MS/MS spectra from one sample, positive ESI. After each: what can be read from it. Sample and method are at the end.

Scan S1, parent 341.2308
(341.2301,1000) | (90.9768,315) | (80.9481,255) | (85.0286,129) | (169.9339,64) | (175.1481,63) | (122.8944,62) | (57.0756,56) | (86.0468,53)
Unknown. Eluted at 270 s.

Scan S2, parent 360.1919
(150.0551,1000) C8H8NO2+ | (164.0707,328) C9H10NO2+ | (301.1183,217) C16H17N2O4+ (loss of C3H9N) | (106.0652,133) C7H8N+ | (151.0585,91) | (132.0445,88) C8H6NO+ | (302.1216,45) | (319.1284,37) | (85.0286,34)
C19H26N3O4+; most likely C19H22N2O4 as [M+NH4]+. No structure assigned. Likely class: Benzene and substituted derivatives. Eluted at 280 s.
Ranked candidates for C19H22N2O4 [M+NH4]+: COC(=O)Nc1ccc(Cc2ccc(NC(=O)OC(C)C)cc2)cc1 (in silico), p=21%; CCCOC(=O)Nc1ccc(Cc2ccc(NC(=O)OC)cc2)cc1, p=5%; something else, p=74%

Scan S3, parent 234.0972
(73.0287,1000) C3H5O2+ | (188.0919,562) C8H14NO4+ (loss of CH2O2) | (217.1073,355) | (234.0975,271) C9H16NO6+ precursor | (217.0970,156) | (173.0812,154) C8H13O4+ (loss of CH3NO2) | (81.0338,138) C5H5O+ | (155.0706,123) C8H11O3+ (loss of CH5NO3) | (101.0597,108) C5H9O2+ | (215.0817,106) | (90.9767,103) | (111.0442,102) C6H7O2+ | (133.0755,77) | (187.0867,76) | (194.0812,72) | (116.0706,58) C5H10NO2+ | (91.0889,57) | (74.0020,52)
Ion formula C9H16NO6+; adduct and structure open. Eluted at 246 s.
Ranked candidates for C9H15NO6 [M+H]+: 2-[bis(2-formyloxyethyl)amino]ethyl formate, O=COCCN(CCOC=O)CCOC=O, p=17%; 2-[(1-carboxy-2-methylpropyl)amino]butanedioic acid, CC(C)C(NC(CC(=O)O)C(=O)O)C(=O)O, p=4%; 2-[[(1S)-1-carboxyethyl]amino]hexanedioic acid, CC(NC(CCCC(=O)O)C(=O)O)C(=O)O, p=3%; something else, p=76%

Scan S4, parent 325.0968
(156.0115,1000) C6H6NO2S+ | (325.0969,989) C13H17N4O4S+ precursor | (108.0444,377) C6H6NO+ | (142.0614,377) C5H8N3O2+ | (170.0927,361) C7H12N3O2+ | (92.0495,135) C6H6N+ | (85.0286,118) C4H5O2+ | (297.0662,93) C11H13N4O4S+ (loss of C2H4) | (91.8930,82) | (91.8900,65) | (91.0389,54) C3H7O3+ | (231.0885,50) C11H11N4O2+ (loss of C2H6O2S) | (157.0153,47) | (97.0285,44) C5H5O2+ | (204.0072,43) C5H6N3O4S+ | (80.9482,42) | (68.0498,41) C4H6N+ | (249.7889,40)
C13H17N4O4S+; most likely C13H16N4O4S as [M+H]+. No structure assigned. Likely class: Benzene and substituted derivatives. Eluted at 213 s.
Ranked candidates for C13H16N4O4S [M+H]+: CCOc1nc(NS(=O)(=O)c2ccc(N)cc2)cc(OC)n1 (in silico), p=9%; CCOc1cc(NS(=O)(=O)c2ccc(N)cc2)nc(OC)n1 (in silico), p=5%; CCOc1cc(OC)nc(NS(=O)(=O)c2ccc(N)cc2)n1 (in silico), p=3%; something else, p=83%

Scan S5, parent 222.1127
(222.1125,1000) C12H16NO3+ precursor | (149.0235,848) C8H5O3+ (loss of C4H11N) | (58.0657,751) C3H8N+ | (178.1228,550) C11H16NO+ (loss of CO2) | (165.0548,482) C9H9O3+ (loss of C3H7N) | (119.0492,404) C8H7O+ | (93.0699,400) C7H9+ | (121.0648,292) C8H9O+ | (113.9638,193) | (155.9750,186) | (163.0391,172) C9H7O3+ (loss of C3H9N) | (200.9729,171) | (141.9587,163) | (91.0543,162) C7H7+ | (177.0547,155) C10H9O3+ (loss of C2H7N) | (156.9826,153) | (137.9640,142) | (79.0545,130) C6H7+
Ion formula C12H16NO3+; adduct and structure open. Eluted at 252 s.
Ranked candidates for C12H16NO3 [M]+: C[N+](C)(C)CC(=O)c1ccc(C(=O)O)cc1 (in silico), p=10%; [2-(1,3-benzodioxol-5-yl)-2-oxoethyl]-trimethylazanium, C[N+](C)(C)CC(=O)c1ccc2c(c1)OCO2, p=3%; something else, p=87%

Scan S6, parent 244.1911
(226.1803,1000) C13H24NO2+ (loss of H2O) | (180.1748,364) C12H22N+ (loss of CH2O2 + H2O) | (163.1483,201) C12H19+ (loss of CH7NO3) | (227.1836,154) | (226.2167,148) | (81.0701,134) C6H9+ | (208.1698,134) C13H22NO+ (loss of 2 H2O) | (83.0857,118) C6H11+ | (95.0856,116) C7H11+ | (107.0856,89) C8H11+ | (121.1012,88) C9H13+ | (181.1587,78) C12H21O+ (loss of CH5NO2) | (97.1014,67) C7H13+ | (198.1852,66) C12H24NO+ (loss of CH2O2) | (69.0703,66) C5H9+ | (173.1325,56) C13H17+ (loss of H9NO3) | (67.0547,52) C5H7+ | (97.0648,50) C6H9O+
C13H26NO3+; most likely C13H25NO3 as [M+H]+. No structure assigned. Likely class: Fatty Acyls. Eluted at 217 s.
Ranked candidates for C13H25NO3 [M+H]+: 13-amino-13-oxotridecanoic acid, NC(=O)CCCCCCCCCCCC(=O)O (in silico), p=21%; something else, p=79%

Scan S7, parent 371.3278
(268.2638,1000) C17H34NO+ | (269.2671,218) | (90.9767,145) | (236.9081,33)
Ion formula C21H43N2O3+; adduct and structure open. Eluted at 271 s.

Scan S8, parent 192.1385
(119.0492,1000) C8H7O+ (loss of C4H11N) | (192.1383,803) C12H18NO+ precursor | (135.0440,186) | (128.0193,114) | (59.0496,76) C3H7O+ | (120.0526,64) | (100.0758,56) C5H10NO+ (loss of C7H8) | (73.0286,45) | (109.0648,43) C7H9O+ (loss of C5H9N) | (133.0650,40) C9H9O+ (loss of C3H9N) | (58.0656,33) | (135.1170,32)
Ion formula C12H18NO+; adduct and structure open. Likely class: Benzene and substituted derivatives. Eluted at 226 s.

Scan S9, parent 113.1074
(96.0809,1000) C6H10N+ (loss of NH3) | (70.0655,820) C4H8N+ (loss of C2H5N) | (113.1074,455) C6H13N2+ precursor | (72.0811,388) C4H10N+ (loss of C2H3N) | (71.0294,161) | (86.0602,144) | (72.9375,139) | (58.0657,123) C3H8N+ (loss of C3H5N) | (79.0544,118) | (85.0763,99) C4H9N2+ (loss of C2H4) | (97.0649,79) | (97.0843,75) | (68.0498,58) C4H6N+ (loss of C2H7N) | (67.0546,55) C5H7+ (loss of CH6N2) | (56.0500,54) C3H6N+ (loss of C3H7N) | (69.0702,53) C5H9+ (loss of CH4N2) | (96.0446,49) | (55.0548,49) C4H7+ (loss of C2H6N2)
Ion formula C6H13N2+; adduct and structure open. Eluted at 229 s.

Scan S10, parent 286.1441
(286.1440,1000) C17H20NO3+ precursor | (201.0547,968) C12H9O3+ (piece *C(=O)C=CC=Cc1ccc2c(c1)OCO2) | (135.0441,167) C8H7O2+ | (202.0580,151) | (171.0446,55) C11H7O2+ | (112.0759,54) C6H10NO+ (piece *C(=O)N1CCCCC1) | (173.0598,48) C11H9O2+ (piece *C=CC=Cc1ccc2c(c1)OCO2) | (143.0492,41) C10H7O+ | (86.0965,34) C5H12N+ (piece *N1CCCCC1) | (84.0810,33) C5H10N+ tetrahydropyridinium (piperidine type) | (69.0703,30)
C17H19NO3, seen as [M+H]+. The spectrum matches Piperine, O=C(C=CC=Cc1ccc2c(c1)OCO2)N1CCCCC1 (MSI level 2). (Alkaloids and derivatives). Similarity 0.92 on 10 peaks. Eluted at 266 s.

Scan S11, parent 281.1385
(135.0805,1000) C9H11O+ | (69.0339,668) C4H5O+ | (107.0856,464) C8H11+ | (85.0285,189) C4H5O2+ | (82.9450,180) | (111.0443,161) C6H7O2+ | (136.0840,142) | (173.0445,141) C7H9O5+ | (57.0703,108) C4H9+ | (83.0494,103) C5H7O+ | (61.0289,101) C2H5O2+ | (55.0548,100) C4H7+ | (129.0545,88) C6H9O3+ | (91.0543,74) C7H7+ | (167.9406,73) | (248.7938,71) | (169.9528,70) | (225.1026,69)
Ion formula C15H21O5+; adduct and structure open. Eluted at 279 s.
Ranked candidates for C15H22O6 [M+H-H2O]+: Cc1ccc(C2OC(CO)C(O)C(C(O)CO)O2)cc1C, p=27%; Cc1ccc(C2OCC(O)C(C(O)C(O)CO)O2)cc1C, p=9%; Cc1ccc(C2OCC(O)C(C(O)C(O)CO)O2)c(C)c1, p=7%; something else, p=57%

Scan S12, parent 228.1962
(95.0856,1000) C7H11+ | (109.1013,589) C8H13+ | (175.1483,568) C13H19+ (loss of 2 H2O + NH3) | (81.0701,433) C6H9+ | (83.0857,409) C6H11+ | (133.1013,292) C10H13+ (loss of C3H13NO2) | (97.1014,267) C7H13+ | (67.0546,260) C5H7+ | (193.1587,218) C13H21O+ (loss of H2O + NH3) | (55.0548,183) C4H7+ | (69.0703,176) C5H9+ | (119.0857,164) C9H11+ | (93.0699,131) C7H9+ | (151.1483,125) C11H19+ (loss of C2H7NO2) | (147.1170,115) C11H15+ (loss of C2H11NO2) | (137.0961,105) | (176.1514,104) | (111.0805,100) C7H11O+
Ion formula C13H26NO2+; adduct and structure open. Likely class: Fatty Acyls. Eluted at 242 s.

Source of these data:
Sample origin: Homo sapiens
Mass spectrometer: Q Exactive
Material: human milk
